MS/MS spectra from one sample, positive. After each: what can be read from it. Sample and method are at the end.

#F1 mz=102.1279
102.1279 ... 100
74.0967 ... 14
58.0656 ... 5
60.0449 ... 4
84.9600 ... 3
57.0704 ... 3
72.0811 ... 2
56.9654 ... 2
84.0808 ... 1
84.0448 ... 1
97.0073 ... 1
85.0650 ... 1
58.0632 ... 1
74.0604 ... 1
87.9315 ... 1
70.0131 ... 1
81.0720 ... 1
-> Likely formula C6H15N ([M+H]+, ion C6H16N+). Class: Organonitrogen compounds. tR 0.9 min.
Structure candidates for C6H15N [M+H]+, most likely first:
  Triethylamine, CCN(CC)CC 39%
  hexylamine, CCCCCCN 5%
  N,N-dimethylbutylamine, CCCCN(C)C 4%
  not listed 52%
Assigned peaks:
  57.0704 C4H9+
  58.0656 C3H8N+
  72.0811 C4H10N+
  74.0967 C4H12N+
  102.1279 C6H16N+ precursor

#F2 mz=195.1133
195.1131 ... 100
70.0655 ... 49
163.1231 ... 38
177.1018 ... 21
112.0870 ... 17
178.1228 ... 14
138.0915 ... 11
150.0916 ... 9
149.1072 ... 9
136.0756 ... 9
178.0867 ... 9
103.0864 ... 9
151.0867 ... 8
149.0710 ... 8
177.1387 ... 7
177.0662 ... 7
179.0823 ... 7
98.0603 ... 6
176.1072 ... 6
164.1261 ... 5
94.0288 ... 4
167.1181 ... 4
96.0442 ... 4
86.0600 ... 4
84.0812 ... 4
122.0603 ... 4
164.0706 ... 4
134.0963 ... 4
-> Ion formula C10H15N2O2+; adduct and structure open. tR 0.9 min.
Assigned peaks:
  70.0655 C4H8N+
  84.0812 C5H10N+
  86.0600 C4H8NO+
  94.0288 C5H4NO+
  96.0442 C5H6NO+
  98.0603 C5H8NO+
  103.0864 C4H11N2O+
  122.0603 C7H8NO+
  134.0963 C9H12N+
  136.0756 C8H10NO+
  138.0915 C8H12NO+
  149.0710 C8H9N2O+
  149.1072 C9H13N2+
  150.0916 C9H12NO+
  151.0867 C8H11N2O+
  164.0706 C9H10NO2+
  167.1181 C9H15N2O+
  177.1018 C10H13N2O+
  178.0867 C10H12NO2+
  179.0823 C9H11N2O2+
  195.1131 C10H15N2O2+ precursor

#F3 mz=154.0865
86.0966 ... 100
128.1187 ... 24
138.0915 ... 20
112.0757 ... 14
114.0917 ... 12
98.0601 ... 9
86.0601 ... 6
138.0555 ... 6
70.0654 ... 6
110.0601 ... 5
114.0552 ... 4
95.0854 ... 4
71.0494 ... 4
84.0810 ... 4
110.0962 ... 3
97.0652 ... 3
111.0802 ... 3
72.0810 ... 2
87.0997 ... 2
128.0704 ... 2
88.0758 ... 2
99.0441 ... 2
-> Ion formula C8H12NO2+; adduct and structure open. tR 0.9 min.
Assigned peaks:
  70.0654 C4H8N+
  86.0601 C4H8NO+
  95.0854 C7H11+
  98.0601 C5H8NO+
  110.0601 C6H8NO+
  112.0757 C6H10NO+
  114.0552 C5H8NO2+
  138.0555 C7H8NO2+

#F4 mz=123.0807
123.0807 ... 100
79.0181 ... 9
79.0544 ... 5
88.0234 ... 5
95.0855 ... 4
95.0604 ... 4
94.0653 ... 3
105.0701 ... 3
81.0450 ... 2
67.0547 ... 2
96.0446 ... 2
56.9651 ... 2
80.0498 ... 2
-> Likely formula C8H10O ([M+H]+, ion C8H11O+). tR 0.9 min.
Assigned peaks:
  67.0547 C5H7+
  79.0181 C5H3O+
  79.0544 C6H7+
  95.0855 C7H11+
  105.0701 C8H9+
  123.0807 C8H11O+ precursor

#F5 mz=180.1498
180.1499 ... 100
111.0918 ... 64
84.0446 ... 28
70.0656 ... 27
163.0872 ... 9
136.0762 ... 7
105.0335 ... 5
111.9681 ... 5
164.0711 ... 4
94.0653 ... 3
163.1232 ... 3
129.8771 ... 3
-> Ion formula C10H18N3+; adduct and structure open. tR 0.9 min.
Assigned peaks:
  70.0656 C4H8N+
  94.0653 C6H8N+
  111.0918 C6H11N2+
  163.1232 C10H15N2+
  180.1499 C10H18N3+ precursor

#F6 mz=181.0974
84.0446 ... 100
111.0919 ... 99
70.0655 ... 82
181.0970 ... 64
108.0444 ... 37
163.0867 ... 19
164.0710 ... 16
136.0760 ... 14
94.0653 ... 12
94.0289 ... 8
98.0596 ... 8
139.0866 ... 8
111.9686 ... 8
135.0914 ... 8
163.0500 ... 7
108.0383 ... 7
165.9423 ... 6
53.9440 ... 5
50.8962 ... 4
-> Ion formula C9H13N2O2+; adduct and structure open. tR 0.9 min.
Assigned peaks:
  70.0655 C4H8N+
  84.0446 C4H6NO+
  94.0289 C5H4NO+
  94.0653 C6H8N+
  98.0596 C5H8NO+
  108.0444 C6H6NO+
  111.0919 C6H11N2+
  135.0914 C8H11N2+
  136.0760 C8H10NO+
  139.0866 C7H11N2O+
  163.0867 C9H11N2O+
  164.0710 C9H10NO2+
  181.0970 C9H13N2O2+ precursor

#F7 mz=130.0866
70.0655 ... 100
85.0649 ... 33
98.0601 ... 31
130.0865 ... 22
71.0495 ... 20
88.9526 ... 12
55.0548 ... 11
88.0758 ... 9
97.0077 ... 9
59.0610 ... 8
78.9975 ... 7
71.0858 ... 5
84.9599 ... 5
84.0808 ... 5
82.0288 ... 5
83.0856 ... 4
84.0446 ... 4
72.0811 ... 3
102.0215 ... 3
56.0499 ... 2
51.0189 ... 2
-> Ion formula C6H12NO2+; adduct and structure open. tR 1.0 min.
Assigned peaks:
  55.0548 C4H7+
  70.0655 C4H8N+
  71.0495 C4H7O+
  71.0858 C5H11+
  82.0288 C4H4NO+
  84.0808 C5H10N+
  85.0649 C5H9O+
  88.0758 C4H10NO+
  98.0601 C5H8NO+
  130.0865 C6H12NO2+ precursor

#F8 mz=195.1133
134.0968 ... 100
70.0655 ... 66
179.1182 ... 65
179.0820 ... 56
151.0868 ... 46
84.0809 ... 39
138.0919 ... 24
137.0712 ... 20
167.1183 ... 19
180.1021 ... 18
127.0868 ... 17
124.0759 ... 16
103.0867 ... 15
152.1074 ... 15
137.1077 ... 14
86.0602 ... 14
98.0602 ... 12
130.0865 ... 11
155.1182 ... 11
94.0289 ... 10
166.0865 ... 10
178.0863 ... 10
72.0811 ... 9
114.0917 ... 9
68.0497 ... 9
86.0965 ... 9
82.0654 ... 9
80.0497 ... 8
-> Tentative composition C10H15N2O2+. tR 1.0 min.
Assigned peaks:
  68.0497 C4H6N+
  70.0655 C4H8N+
  72.0811 C4H10N+
  80.0497 C5H6N+
  82.0654 C5H8N+
  84.0809 C5H10N+
  86.0602 C4H8NO+
  86.0965 C5H12N+
  94.0289 C5H4NO+
  98.0602 C5H8NO+
  103.0867 C4H11N2O+
  114.0917 C6H12NO+
  124.0759 C7H10NO+
  127.0868 C6H11N2O+
  130.0865 C6H12NO2+
  134.0968 C9H12N+
  137.0712 C7H9N2O+
  137.1077 C8H13N2+
  138.0919 C8H12NO+
  151.0868 C8H11N2O+
  152.1074 C9H14NO+
  166.0865 C9H12NO2+
  167.1183 C9H15N2O+
  178.0863 C10H12NO2+
  179.0820 C9H11N2O2+

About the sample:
Species: Homo sapiens
Acquired on: Q Exactive
Sample: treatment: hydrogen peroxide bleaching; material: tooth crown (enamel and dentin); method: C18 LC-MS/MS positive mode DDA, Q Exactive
Data set: phase 3 300 human teeth samples
Keywords: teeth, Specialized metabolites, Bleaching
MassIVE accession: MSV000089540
